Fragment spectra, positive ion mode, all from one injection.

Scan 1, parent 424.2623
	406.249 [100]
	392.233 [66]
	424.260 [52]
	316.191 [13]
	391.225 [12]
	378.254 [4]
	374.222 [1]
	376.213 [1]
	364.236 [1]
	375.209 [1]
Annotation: Unknown. Elutes at 63.5 min.

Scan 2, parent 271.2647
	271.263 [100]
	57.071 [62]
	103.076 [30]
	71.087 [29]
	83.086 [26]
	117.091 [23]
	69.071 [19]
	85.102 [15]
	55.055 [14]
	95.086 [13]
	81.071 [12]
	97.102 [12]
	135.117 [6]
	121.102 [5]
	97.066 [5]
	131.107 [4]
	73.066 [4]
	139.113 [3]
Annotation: Ion C17H35O2+, likely [M+H]+ of C17H34O2; structure open. Elutes at 63.5 min.
Possible structures for C17H34O2 [M+H]+ (probability): Methyl hexadecanoate, CCCCCCCCCCCCCCCC(=O)OC 38%; none of these 62%
Peak assignments: 55.055 C4H7+; 57.071 C4H9+; 69.071 C5H9+; 71.087 C5H11+; 73.066 C4H9O+; 81.071 C6H9+; 83.086 C6H11+; 85.102 C6H13+; 95.086 C7H11+; 97.066 C6H9O+; 97.102 C7H13+; 103.076 C5H11O2+; 117.091 C6H13O2+; 121.102 C9H13+; 131.107 C7H15O2+; 135.117 C10H15+; 139.113 C9H15O+; 271.263 C17H35O2+ (precursor)

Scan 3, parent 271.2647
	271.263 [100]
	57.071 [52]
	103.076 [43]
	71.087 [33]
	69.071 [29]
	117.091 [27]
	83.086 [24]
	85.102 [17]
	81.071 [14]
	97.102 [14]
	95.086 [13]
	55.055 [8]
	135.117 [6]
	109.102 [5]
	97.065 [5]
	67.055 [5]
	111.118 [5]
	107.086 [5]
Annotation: Ion C17H35O2+, likely [M+H]+ of C17H34O2; structure open. Class: Fatty Acyls. Elutes at 63.5 min.
Possible structures for C17H34O2 [M+H]+ (probability): Methyl hexadecanoate, CCCCCCCCCCCCCCCC(=O)OC 38%; none of these 62%
Peak assignments: 55.055 C4H7+; 57.071 C4H9+; 67.055 C5H7+; 69.071 C5H9+; 71.087 C5H11+; 81.071 C6H9+; 83.086 C6H11+; 85.102 C6H13+; 95.086 C7H11+; 97.065 C6H9O+; 97.102 C7H13+; 103.076 C5H11O2+; 107.086 C8H11+; 109.102 C8H13+; 111.118 C8H15+; 117.091 C6H13O2+; 135.117 C10H15+; 271.263 C17H35O2+ (precursor)

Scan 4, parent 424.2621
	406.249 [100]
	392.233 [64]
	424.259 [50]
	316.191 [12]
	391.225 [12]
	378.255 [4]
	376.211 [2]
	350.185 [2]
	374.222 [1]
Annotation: Unassigned. Elutes at 63.5 min.

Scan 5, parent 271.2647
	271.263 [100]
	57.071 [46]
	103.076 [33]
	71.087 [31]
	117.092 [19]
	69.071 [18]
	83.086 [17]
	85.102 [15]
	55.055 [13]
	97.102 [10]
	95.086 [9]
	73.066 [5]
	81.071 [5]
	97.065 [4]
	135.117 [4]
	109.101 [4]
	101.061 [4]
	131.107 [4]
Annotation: Ion C17H35O2+, likely [M+H]+ of C17H34O2; structure open. Elutes at 63.5 min.
Possible structures for C17H34O2 [M+H]+ (probability): Methyl hexadecanoate, CCCCCCCCCCCCCCCC(=O)OC 38%; none of these 62%
Peak assignments: 55.055 C4H7+; 57.071 C4H9+; 69.071 C5H9+; 71.087 C5H11+; 73.066 C4H9O+; 81.071 C6H9+; 83.086 C6H11+; 85.102 C6H13+; 95.086 C7H11+; 97.065 C6H9O+; 97.102 C7H13+; 101.061 C5H9O2+; 103.076 C5H11O2+; 109.101 C8H13+; 117.092 C6H13O2+; 131.107 C7H15O2+; 135.117 C10H15+; 271.263 C17H35O2+ (precursor)

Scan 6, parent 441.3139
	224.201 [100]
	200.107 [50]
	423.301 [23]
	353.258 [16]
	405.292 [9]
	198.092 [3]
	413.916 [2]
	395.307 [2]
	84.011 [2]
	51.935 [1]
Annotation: Unknown. Elutes at 63.6 min.

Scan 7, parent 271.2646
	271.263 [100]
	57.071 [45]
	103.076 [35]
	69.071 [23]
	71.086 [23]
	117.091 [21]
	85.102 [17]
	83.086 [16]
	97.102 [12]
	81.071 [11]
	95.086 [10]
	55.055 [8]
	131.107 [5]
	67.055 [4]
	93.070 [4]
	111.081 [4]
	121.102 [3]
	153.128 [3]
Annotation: Ion C17H35O2+, likely [M+H]+ of C17H34O2; structure open. Elutes at 63.6 min.
Possible structures for C17H34O2 [M+H]+ (probability): Methyl hexadecanoate, CCCCCCCCCCCCCCCC(=O)OC 38%; none of these 62%
Peak assignments: 55.055 C4H7+; 57.071 C4H9+; 67.055 C5H7+; 69.071 C5H9+; 71.086 C5H11+; 81.071 C6H9+; 83.086 C6H11+; 85.102 C6H13+; 93.070 C7H9+; 95.086 C7H11+; 97.102 C7H13+; 103.076 C5H11O2+; 111.081 C7H11O+; 117.091 C6H13O2+; 121.102 C9H13+; 131.107 C7H15O2+; 271.263 C17H35O2+ (precursor)

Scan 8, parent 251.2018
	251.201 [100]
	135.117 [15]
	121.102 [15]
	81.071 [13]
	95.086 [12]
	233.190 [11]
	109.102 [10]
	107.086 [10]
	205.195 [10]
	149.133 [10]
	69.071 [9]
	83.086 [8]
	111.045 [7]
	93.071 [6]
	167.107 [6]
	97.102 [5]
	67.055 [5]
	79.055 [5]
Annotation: Ion formula C16H27O2+; adduct and structure open. Class: Fatty Acyls. Elutes at 63.6 min.
Peak assignments: 67.055 C5H7+; 69.071 C5H9+; 79.055 C6H7+; 81.071 C6H9+; 83.086 C6H11+; 93.071 C7H9+; 95.086 C7H11+; 97.102 C7H13+; 107.086 C8H11+; 109.102 C8H13+; 111.045 C6H7O2+; 121.102 C9H13+; 135.117 C10H15+; 149.133 C11H17+; 167.107 C10H15O2+ (loss of C6H12); 205.195 C15H25+ (loss of CH2O2); 233.190 C16H25O+ (loss of H2O); 251.201 C16H27O2+ (precursor)

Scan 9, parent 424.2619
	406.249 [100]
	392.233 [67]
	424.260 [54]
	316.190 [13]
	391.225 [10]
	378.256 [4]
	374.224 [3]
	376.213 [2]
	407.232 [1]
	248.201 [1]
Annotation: No annotation. Elutes at 63.6 min.

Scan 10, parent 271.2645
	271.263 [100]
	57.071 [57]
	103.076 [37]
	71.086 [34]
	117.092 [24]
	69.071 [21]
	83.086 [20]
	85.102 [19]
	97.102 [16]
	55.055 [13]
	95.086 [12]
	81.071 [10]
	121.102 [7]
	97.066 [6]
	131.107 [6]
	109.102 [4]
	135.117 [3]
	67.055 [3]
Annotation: Ion C17H35O2+, likely [M+H]+ of C17H34O2; structure open. Elutes at 63.6 min.
Possible structures for C17H34O2 [M+H]+ (probability): Methyl hexadecanoate, CCCCCCCCCCCCCCCC(=O)OC 38%; none of these 62%
Peak assignments: 55.055 C4H7+; 57.071 C4H9+; 67.055 C5H7+; 69.071 C5H9+; 71.086 C5H11+; 81.071 C6H9+; 83.086 C6H11+; 85.102 C6H13+; 95.086 C7H11+; 97.066 C6H9O+; 97.102 C7H13+; 103.076 C5H11O2+; 109.102 C8H13+; 117.092 C6H13O2+; 121.102 C9H13+; 131.107 C7H15O2+; 135.117 C10H15+; 271.263 C17H35O2+ (precursor)

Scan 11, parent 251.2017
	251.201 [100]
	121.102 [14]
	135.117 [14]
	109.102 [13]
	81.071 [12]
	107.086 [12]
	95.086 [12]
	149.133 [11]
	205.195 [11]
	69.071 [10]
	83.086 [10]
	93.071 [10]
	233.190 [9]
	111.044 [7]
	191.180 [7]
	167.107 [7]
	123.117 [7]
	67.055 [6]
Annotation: Ion C16H27O2+, likely [M+H]+ of C16H26O2; structure open. Elutes at 63.6 min.
Possible structures for C16H26O2 [M+H]+ (probability): Sclareolide, CC1(C)CCCC2(C)C1CCC1(C)OC(=O)CC12 11%; none of these 89%
Peak assignments: 67.055 C5H7+; 69.071 C5H9+; 81.071 C6H9+; 83.086 C6H11+; 93.071 C7H9+; 95.086 C7H11+; 107.086 C8H11+; 109.102 C8H13+; 111.044 C6H7O2+; 121.102 C9H13+; 123.117 C9H15+; 135.117 C10H15+; 149.133 C11H17+; 191.180 C14H23+ (loss of C2H4O2); 251.201 C16H27O2+ (precursor)

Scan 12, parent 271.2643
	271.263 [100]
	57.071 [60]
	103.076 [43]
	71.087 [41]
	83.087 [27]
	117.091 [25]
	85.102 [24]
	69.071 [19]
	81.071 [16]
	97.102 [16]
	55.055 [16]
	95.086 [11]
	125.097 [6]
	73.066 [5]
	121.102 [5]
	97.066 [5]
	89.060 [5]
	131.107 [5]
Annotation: Ion C17H35O2+, likely [M+H]+ of C17H34O2; structure open. Class: Fatty Acyls. Elutes at 63.6 min.
Possible structures for C17H34O2 [M+H]+ (probability): Methyl hexadecanoate, CCCCCCCCCCCCCCCC(=O)OC 38%; none of these 62%
Peak assignments: 55.055 C4H7+; 57.071 C4H9+; 69.071 C5H9+; 71.087 C5H11+; 73.066 C4H9O+; 81.071 C6H9+; 83.087 C6H11+; 85.102 C6H13+; 95.086 C7H11+; 97.066 C6H9O+; 97.102 C7H13+; 103.076 C5H11O2+; 117.091 C6H13O2+; 121.102 C9H13+; 125.097 C8H13O+; 131.107 C7H15O2+; 271.263 C17H35O2+ (precursor)

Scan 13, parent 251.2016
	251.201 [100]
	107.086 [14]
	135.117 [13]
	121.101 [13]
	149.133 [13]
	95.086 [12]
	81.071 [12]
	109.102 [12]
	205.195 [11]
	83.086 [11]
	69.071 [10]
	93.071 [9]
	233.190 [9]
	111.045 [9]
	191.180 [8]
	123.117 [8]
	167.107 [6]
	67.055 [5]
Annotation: Ion C16H27O2+, likely [M+H]+ of C16H26O2; structure open. Elutes at 63.7 min.
Possible structures for C16H26O2 [M+H]+ (probability): Sclareolide, CC1(C)CCCC2(C)C1CCC1(C)OC(=O)CC12 11%; none of these 89%
Peak assignments: 67.055 C5H7+; 69.071 C5H9+; 81.071 C6H9+; 83.086 C6H11+; 93.071 C7H9+; 95.086 C7H11+; 107.086 C8H11+; 109.102 C8H13+; 111.045 C6H7O2+; 121.101 C9H13+; 123.117 C9H15+; 135.117 C10H15+; 149.133 C11H17+; 167.107 C10H15O2+ (loss of C6H12); 191.180 C14H23+ (loss of C2H4O2); 251.201 C16H27O2+ (precursor)

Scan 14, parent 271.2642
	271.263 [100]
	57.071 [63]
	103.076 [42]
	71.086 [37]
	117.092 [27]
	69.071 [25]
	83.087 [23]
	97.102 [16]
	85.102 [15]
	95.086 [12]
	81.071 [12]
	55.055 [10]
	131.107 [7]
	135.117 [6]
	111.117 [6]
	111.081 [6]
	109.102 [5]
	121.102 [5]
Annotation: Ion C17H35O2+, likely [M+H]+ of C17H34O2; structure open. Class: Fatty Acyls. Elutes at 63.7 min.
Possible structures for C17H34O2 [M+H]+ (probability): Methyl hexadecanoate, CCCCCCCCCCCCCCCC(=O)OC 38%; none of these 62%
Peak assignments: 55.055 C4H7+; 57.071 C4H9+; 69.071 C5H9+; 71.086 C5H11+; 81.071 C6H9+; 83.087 C6H11+; 85.102 C6H13+; 95.086 C7H11+; 97.102 C7H13+; 103.076 C5H11O2+; 109.102 C8H13+; 111.081 C7H11O+; 111.117 C8H15+; 117.092 C6H13O2+; 121.102 C9H13+; 131.107 C7H15O2+; 135.117 C10H15+; 271.263 C17H35O2+ (precursor)

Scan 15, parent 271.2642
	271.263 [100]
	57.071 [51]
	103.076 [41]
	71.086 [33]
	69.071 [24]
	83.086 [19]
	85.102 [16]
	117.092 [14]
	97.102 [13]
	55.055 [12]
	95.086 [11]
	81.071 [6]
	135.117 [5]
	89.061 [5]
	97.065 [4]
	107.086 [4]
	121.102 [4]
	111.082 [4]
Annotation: Ion C17H35O2+, likely [M+H]+ of C17H34O2; structure open. Elutes at 63.7 min.
Possible structures for C17H34O2 [M+H]+ (probability): Methyl hexadecanoate, CCCCCCCCCCCCCCCC(=O)OC 38%; none of these 62%
Peak assignments: 55.055 C4H7+; 57.071 C4H9+; 69.071 C5H9+; 71.086 C5H11+; 81.071 C6H9+; 83.086 C6H11+; 85.102 C6H13+; 95.086 C7H11+; 97.065 C6H9O+; 97.102 C7H13+; 103.076 C5H11O2+; 107.086 C8H11+; 111.082 C7H11O+; 117.092 C6H13O2+; 121.102 C9H13+; 135.117 C10H15+; 271.263 C17H35O2+ (precursor)

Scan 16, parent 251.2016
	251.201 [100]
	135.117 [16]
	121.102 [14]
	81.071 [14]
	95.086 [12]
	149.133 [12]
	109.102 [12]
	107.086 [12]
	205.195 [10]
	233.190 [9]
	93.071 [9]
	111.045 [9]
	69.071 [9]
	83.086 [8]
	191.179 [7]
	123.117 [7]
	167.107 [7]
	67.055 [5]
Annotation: Ion C16H27O2+, likely [M+H]+ of C16H26O2; structure open. Elutes at 63.7 min.
Possible structures for C16H26O2 [M+H]+ (probability): Sclareolide, CC1(C)CCCC2(C)C1CCC1(C)OC(=O)CC12 11%; none of these 89%
Peak assignments: 67.055 C5H7+; 69.071 C5H9+; 81.071 C6H9+; 83.086 C6H11+; 93.071 C7H9+; 95.086 C7H11+; 107.086 C8H11+; 109.102 C8H13+; 111.045 C6H7O2+; 121.102 C9H13+; 123.117 C9H15+; 135.117 C10H15+; 149.133 C11H17+; 167.107 C10H15O2+ (loss of C6H12); 251.201 C16H27O2+ (precursor)

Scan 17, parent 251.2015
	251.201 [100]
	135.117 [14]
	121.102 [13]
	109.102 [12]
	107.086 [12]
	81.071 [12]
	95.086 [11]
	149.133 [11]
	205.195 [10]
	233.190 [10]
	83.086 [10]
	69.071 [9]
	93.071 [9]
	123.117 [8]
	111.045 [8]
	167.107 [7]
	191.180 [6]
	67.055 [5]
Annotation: Ion C16H27O2+, likely [M+H]+ of C16H26O2; structure open. Elutes at 63.7 min.
Possible structures for C16H26O2 [M+H]+ (probability): Sclareolide, CC1(C)CCCC2(C)C1CCC1(C)OC(=O)CC12 11%; none of these 89%
Peak assignments: 67.055 C5H7+; 69.071 C5H9+; 81.071 C6H9+; 83.086 C6H11+; 93.071 C7H9+; 95.086 C7H11+; 107.086 C8H11+; 109.102 C8H13+; 111.045 C6H7O2+; 121.102 C9H13+; 123.117 C9H15+; 135.117 C10H15+; 149.133 C11H17+; 167.107 C10H15O2+ (loss of C6H12); 251.201 C16H27O2+ (precursor)

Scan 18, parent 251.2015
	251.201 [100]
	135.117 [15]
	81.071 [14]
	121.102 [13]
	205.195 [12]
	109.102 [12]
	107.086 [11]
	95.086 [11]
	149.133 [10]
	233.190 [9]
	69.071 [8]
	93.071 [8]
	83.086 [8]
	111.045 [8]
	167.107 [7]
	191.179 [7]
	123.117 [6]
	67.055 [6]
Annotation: Ion C16H27O2+, likely [M+H]+ of C16H26O2; structure open. Elutes at 63.8 min.
Possible structures for C16H26O2 [M+H]+ (probability): Sclareolide, CC1(C)CCCC2(C)C1CCC1(C)OC(=O)CC12 11%; none of these 89%
Peak assignments: 67.055 C5H7+; 69.071 C5H9+; 81.071 C6H9+; 83.086 C6H11+; 93.071 C7H9+; 95.086 C7H11+; 107.086 C8H11+; 109.102 C8H13+; 111.045 C6H7O2+; 121.102 C9H13+; 123.117 C9H15+; 135.117 C10H15+; 149.133 C11H17+; 167.107 C10H15O2+ (loss of C6H12); 205.195 C15H25+ (loss of CH2O2); 251.201 C16H27O2+ (precursor)

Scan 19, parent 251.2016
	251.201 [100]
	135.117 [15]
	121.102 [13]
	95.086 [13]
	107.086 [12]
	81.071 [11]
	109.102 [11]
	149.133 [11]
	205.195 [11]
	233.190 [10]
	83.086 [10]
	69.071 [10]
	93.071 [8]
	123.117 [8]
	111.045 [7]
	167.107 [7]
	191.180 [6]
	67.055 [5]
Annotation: Ion C16H27O2+, likely [M+H]+ of C16H26O2; structure open. Elutes at 63.8 min.
Possible structures for C16H26O2 [M+H]+ (probability): Sclareolide, CC1(C)CCCC2(C)C1CCC1(C)OC(=O)CC12 11%; none of these 89%
Peak assignments: 67.055 C5H7+; 69.071 C5H9+; 81.071 C6H9+; 83.086 C6H11+; 93.071 C7H9+; 95.086 C7H11+; 107.086 C8H11+; 109.102 C8H13+; 111.045 C6H7O2+; 121.102 C9H13+; 123.117 C9H15+; 135.117 C10H15+; 149.133 C11H17+; 167.107 C10H15O2+ (loss of C6H12); 191.180 C14H23+ (loss of C2H4O2); 205.195 C15H25+ (loss of CH2O2); 251.201 C16H27O2+ (precursor)

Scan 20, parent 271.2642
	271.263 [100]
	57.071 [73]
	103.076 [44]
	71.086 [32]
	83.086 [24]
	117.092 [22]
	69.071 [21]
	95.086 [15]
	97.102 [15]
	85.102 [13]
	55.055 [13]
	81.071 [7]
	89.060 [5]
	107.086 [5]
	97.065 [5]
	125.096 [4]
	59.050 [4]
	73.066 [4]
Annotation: Ion C17H35O2+, likely [M+H]+ of C17H34O2; structure open. Elutes at 63.8 min.
Possible structures for C17H34O2 [M+H]+ (probability): Methyl hexadecanoate, CCCCCCCCCCCCCCCC(=O)OC 38%; none of these 62%
Peak assignments: 55.055 C4H7+; 57.071 C4H9+; 59.050 C3H7O+; 69.071 C5H9+; 71.086 C5H11+; 73.066 C4H9O+; 81.071 C6H9+; 83.086 C6H11+; 85.102 C6H13+; 95.086 C7H11+; 97.065 C6H9O+; 97.102 C7H13+; 103.076 C5H11O2+; 107.086 C8H11+; 117.092 C6H13O2+; 125.096 C8H13O+; 271.263 C17H35O2+ (precursor)

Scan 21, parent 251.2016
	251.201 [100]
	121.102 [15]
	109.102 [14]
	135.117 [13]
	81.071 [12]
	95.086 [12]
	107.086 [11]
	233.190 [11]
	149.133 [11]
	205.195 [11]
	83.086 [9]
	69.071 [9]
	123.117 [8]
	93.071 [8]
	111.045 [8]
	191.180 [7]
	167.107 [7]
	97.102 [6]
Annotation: Ion C16H27O2+, likely [M+H]+ of C16H26O2; structure open. Elutes at 63.8 min.
Possible structures for C16H26O2 [M+H]+ (probability): Sclareolide, CC1(C)CCCC2(C)C1CCC1(C)OC(=O)CC12 11%; none of these 89%
Peak assignments: 69.071 C5H9+; 81.071 C6H9+; 83.086 C6H11+; 93.071 C7H9+; 95.086 C7H11+; 97.102 C7H13+; 107.086 C8H11+; 109.102 C8H13+; 111.045 C6H7O2+; 121.102 C9H13+; 123.117 C9H15+; 135.117 C10H15+; 149.133 C11H17+; 167.107 C10H15O2+ (loss of C6H12); 191.180 C14H23+ (loss of C2H4O2); 251.201 C16H27O2+ (precursor)

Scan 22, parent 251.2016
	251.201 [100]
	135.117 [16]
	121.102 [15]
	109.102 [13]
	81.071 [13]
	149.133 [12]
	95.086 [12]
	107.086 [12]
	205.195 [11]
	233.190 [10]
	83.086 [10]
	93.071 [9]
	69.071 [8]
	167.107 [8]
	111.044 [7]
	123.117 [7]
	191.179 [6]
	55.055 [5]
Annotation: Ion C16H27O2+, likely [M+H]+ of C16H26O2; structure open. Elutes at 63.8 min.
Possible structures for C16H26O2 [M+H]+ (probability): Sclareolide, CC1(C)CCCC2(C)C1CCC1(C)OC(=O)CC12 11%; none of these 89%
Peak assignments: 55.055 C4H7+; 69.071 C5H9+; 81.071 C6H9+; 83.086 C6H11+; 93.071 C7H9+; 95.086 C7H11+; 107.086 C8H11+; 109.102 C8H13+; 111.044 C6H7O2+; 121.102 C9H13+; 123.117 C9H15+; 135.117 C10H15+; 149.133 C11H17+; 251.201 C16H27O2+ (precursor)

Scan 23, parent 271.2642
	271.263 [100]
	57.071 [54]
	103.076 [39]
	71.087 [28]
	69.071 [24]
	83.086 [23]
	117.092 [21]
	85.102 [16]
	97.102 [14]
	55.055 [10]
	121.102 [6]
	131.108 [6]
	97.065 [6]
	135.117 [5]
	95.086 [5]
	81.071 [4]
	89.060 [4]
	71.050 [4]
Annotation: Ion C17H35O2+, likely [M+H]+ of C17H34O2; structure open. Class: Fatty Acyls. Elutes at 63.9 min.
Possible structures for C17H34O2 [M+H]+ (probability): Methyl hexadecanoate, CCCCCCCCCCCCCCCC(=O)OC 38%; none of these 62%
Peak assignments: 55.055 C4H7+; 57.071 C4H9+; 69.071 C5H9+; 71.050 C4H7O+; 71.087 C5H11+; 81.071 C6H9+; 83.086 C6H11+; 85.102 C6H13+; 95.086 C7H11+; 97.065 C6H9O+; 97.102 C7H13+; 103.076 C5H11O2+; 117.092 C6H13O2+; 121.102 C9H13+; 131.108 C7H15O2+; 135.117 C10H15+; 271.263 C17H35O2+ (precursor)

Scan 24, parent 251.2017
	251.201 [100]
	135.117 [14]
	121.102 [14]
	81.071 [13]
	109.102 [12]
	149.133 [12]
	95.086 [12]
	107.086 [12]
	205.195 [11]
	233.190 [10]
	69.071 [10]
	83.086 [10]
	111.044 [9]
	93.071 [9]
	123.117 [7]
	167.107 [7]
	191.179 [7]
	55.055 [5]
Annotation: Ion C16H27O2+, likely [M+H]+ of C16H26O2; structure open. Elutes at 63.9 min.
Possible structures for C16H26O2 [M+H]+ (probability): Sclareolide, CC1(C)CCCC2(C)C1CCC1(C)OC(=O)CC12 11%; none of these 89%
Peak assignments: 55.055 C4H7+; 69.071 C5H9+; 81.071 C6H9+; 83.086 C6H11+; 93.071 C7H9+; 95.086 C7H11+; 107.086 C8H11+; 109.102 C8H13+; 111.044 C6H7O2+; 121.102 C9H13+; 123.117 C9H15+; 135.117 C10H15+; 149.133 C11H17+; 167.107 C10H15O2+ (loss of C6H12); 251.201 C16H27O2+ (precursor)

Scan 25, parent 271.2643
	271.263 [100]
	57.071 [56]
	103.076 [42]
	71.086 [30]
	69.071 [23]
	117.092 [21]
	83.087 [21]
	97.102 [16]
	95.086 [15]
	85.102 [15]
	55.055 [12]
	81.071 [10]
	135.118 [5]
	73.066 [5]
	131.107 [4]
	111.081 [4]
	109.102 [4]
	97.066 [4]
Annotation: Ion C17H35O2+, likely [M+H]+ of C17H34O2; structure open. Class: Fatty Acyls. Elutes at 63.9 min.
Possible structures for C17H34O2 [M+H]+ (probability): Methyl hexadecanoate, CCCCCCCCCCCCCCCC(=O)OC 38%; none of these 62%
Peak assignments: 55.055 C4H7+; 57.071 C4H9+; 69.071 C5H9+; 71.086 C5H11+; 73.066 C4H9O+; 81.071 C6H9+; 83.087 C6H11+; 85.102 C6H13+; 95.086 C7H11+; 97.066 C6H9O+; 97.102 C7H13+; 103.076 C5H11O2+; 109.102 C8H13+; 111.081 C7H11O+; 117.092 C6H13O2+; 131.107 C7H15O2+; 135.118 C10H15+; 271.263 C17H35O2+ (precursor)

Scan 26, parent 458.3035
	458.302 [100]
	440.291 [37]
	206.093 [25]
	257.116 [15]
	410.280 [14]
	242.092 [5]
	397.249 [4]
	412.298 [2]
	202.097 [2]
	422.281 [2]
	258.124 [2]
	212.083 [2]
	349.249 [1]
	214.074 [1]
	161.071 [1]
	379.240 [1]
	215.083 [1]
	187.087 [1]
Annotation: Unassigned. Elutes at 63.9 min.

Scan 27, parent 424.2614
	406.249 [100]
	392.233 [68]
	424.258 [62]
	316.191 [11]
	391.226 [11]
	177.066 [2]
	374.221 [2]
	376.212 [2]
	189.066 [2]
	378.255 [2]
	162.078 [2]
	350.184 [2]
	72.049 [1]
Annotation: Unknown. Elutes at 63.9 min.

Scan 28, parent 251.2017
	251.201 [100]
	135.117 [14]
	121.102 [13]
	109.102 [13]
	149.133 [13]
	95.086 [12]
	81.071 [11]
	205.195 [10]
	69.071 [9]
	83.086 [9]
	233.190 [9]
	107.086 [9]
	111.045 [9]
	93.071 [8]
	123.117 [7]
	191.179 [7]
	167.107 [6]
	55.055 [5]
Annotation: Ion C16H27O2+, likely [M+H]+ of C16H26O2; structure open. Elutes at 63.9 min.
Possible structures for C16H26O2 [M+H]+ (probability): Sclareolide, CC1(C)CCCC2(C)C1CCC1(C)OC(=O)CC12 11%; none of these 89%
Peak assignments: 55.055 C4H7+; 69.071 C5H9+; 81.071 C6H9+; 83.086 C6H11+; 93.071 C7H9+; 95.086 C7H11+; 107.086 C8H11+; 109.102 C8H13+; 111.045 C6H7O2+; 121.102 C9H13+; 123.117 C9H15+; 135.117 C10H15+; 149.133 C11H17+; 167.107 C10H15O2+ (loss of C6H12); 251.201 C16H27O2+ (precursor)

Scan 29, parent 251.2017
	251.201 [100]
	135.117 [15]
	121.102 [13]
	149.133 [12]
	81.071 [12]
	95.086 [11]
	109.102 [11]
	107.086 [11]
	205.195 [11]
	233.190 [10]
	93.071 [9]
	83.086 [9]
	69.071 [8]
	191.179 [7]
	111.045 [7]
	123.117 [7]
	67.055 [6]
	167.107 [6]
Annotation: Ion C16H27O2+, likely [M+H]+ of C16H26O2; structure open. Elutes at 64.0 min.
Possible structures for C16H26O2 [M+H]+ (probability): Sclareolide, CC1(C)CCCC2(C)C1CCC1(C)OC(=O)CC12 11%; none of these 89%
Peak assignments: 67.055 C5H7+; 69.071 C5H9+; 81.071 C6H9+; 83.086 C6H11+; 93.071 C7H9+; 95.086 C7H11+; 107.086 C8H11+; 109.102 C8H13+; 111.045 C6H7O2+; 121.102 C9H13+; 123.117 C9H15+; 135.117 C10H15+; 149.133 C11H17+; 167.107 C10H15O2+ (loss of C6H12); 251.201 C16H27O2+ (precursor)

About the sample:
Organism: Streptomyces coelicolor
Instrument: Diones UltiMate 3000
Preparation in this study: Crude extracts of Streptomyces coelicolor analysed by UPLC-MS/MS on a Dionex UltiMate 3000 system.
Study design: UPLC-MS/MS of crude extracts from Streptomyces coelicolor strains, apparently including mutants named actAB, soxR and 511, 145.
Project: Streptomyces data August 2019
